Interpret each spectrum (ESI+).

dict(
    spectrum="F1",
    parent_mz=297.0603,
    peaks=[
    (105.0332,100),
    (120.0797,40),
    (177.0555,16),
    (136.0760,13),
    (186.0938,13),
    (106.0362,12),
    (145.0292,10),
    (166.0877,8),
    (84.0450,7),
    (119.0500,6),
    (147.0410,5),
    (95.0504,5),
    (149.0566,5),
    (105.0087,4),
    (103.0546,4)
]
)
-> Unknown. Elutes at 88 s.

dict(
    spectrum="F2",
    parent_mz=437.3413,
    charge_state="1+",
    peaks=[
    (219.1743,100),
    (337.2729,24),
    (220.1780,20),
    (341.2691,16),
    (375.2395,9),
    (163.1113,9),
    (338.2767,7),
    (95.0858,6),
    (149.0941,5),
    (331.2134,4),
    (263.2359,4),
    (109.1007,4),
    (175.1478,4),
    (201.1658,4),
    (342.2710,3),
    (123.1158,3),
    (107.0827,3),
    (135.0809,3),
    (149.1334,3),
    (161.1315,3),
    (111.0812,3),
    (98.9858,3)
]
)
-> The ion is C30H45O2+. Elutes at 424 s.
Fragment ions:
95.0858 C7H11+
163.1113 C11H15O+
219.1743 C15H23O+

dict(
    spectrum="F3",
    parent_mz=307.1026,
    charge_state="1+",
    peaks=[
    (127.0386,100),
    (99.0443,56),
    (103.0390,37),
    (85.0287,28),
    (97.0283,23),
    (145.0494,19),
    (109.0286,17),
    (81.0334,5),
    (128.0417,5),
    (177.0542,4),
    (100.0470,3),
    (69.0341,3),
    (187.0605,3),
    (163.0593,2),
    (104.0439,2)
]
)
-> The ion is C12H19O9+. Elutes at 124 s.
Fragment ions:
81.0334 C5H5O+
85.0287 C4H5O2+
97.0283 C5H5O2+
99.0443 C5H7O2+
103.0390 C4H7O3+
109.0286 C6H5O2+
127.0386 C6H7O3+
145.0494 C6H9O4+
177.0542 C10H9O3+

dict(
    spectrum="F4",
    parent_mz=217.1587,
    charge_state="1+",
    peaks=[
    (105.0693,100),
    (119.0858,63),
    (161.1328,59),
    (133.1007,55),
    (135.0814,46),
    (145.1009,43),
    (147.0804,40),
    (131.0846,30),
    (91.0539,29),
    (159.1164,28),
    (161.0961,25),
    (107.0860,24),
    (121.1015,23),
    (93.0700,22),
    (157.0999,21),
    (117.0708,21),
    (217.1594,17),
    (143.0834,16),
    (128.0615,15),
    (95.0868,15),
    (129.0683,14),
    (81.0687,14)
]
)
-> The ion is C15H21O+. Elutes at 301 s.
Fragment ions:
91.0539 C7H7+
93.0700 C7H9+
105.0693 C8H9+
107.0860 C8H11+
119.0858 C9H11+ loss of C6H10O
121.1015 C9H13+ loss of C6H8O
128.0615 C10H8+•
131.0846 C10H11+ loss of C5H10O
133.1007 C10H13+ loss of C5H8O
145.1009 C11H13+ loss of C4H8O
147.0804 C10H11O+ loss of C5H10
159.1164 C12H15+ loss of C3H6O
161.0961 C11H13O+ loss of C4H8
161.1328 C12H17+ loss of C3H4O
217.1594 C15H21O+ precursor

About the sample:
Source given for the study: food metagenome
Mass spectrometer: maXis
Extract: ethanol
Method: dilution 1x
Treatment: raw
Material: polluted orange inner piece (proximal to pollution on outer skin)
Project: GFOP - Food - Plate16 fruit/veg
Tags: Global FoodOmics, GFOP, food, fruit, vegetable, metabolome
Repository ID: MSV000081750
